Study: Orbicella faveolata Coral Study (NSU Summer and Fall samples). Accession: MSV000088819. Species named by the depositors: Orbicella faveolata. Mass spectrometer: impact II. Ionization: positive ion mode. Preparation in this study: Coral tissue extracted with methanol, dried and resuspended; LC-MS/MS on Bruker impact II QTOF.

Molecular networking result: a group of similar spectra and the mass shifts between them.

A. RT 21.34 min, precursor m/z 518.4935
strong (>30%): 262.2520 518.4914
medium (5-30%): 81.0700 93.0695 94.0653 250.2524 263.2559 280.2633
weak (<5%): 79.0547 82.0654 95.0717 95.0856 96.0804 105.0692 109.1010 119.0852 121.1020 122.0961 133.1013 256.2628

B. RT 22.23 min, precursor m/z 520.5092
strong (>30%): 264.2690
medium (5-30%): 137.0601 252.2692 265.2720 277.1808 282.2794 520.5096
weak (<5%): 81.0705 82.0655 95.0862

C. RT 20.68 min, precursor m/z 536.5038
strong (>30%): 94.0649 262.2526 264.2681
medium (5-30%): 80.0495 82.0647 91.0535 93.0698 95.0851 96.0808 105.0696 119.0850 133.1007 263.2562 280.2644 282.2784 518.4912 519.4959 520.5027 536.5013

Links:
C vs A: delta m/z 18.0103, +H2O
B vs A: delta m/z 2.0157, +H2

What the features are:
C: ceramide; Cer 34:2;O2; C34H65NO3; [M+H]+.
A: Peaks explained: 280.2633 C18H34NO+, 262.2520 C18H32N+, 94.0653 C6H8N+, 81.0700 C6H9+. The ion is C34H64NO2+. Confidence 1.00.
B: The ion is C34H66NO2+. Likely class: Sphingolipids.
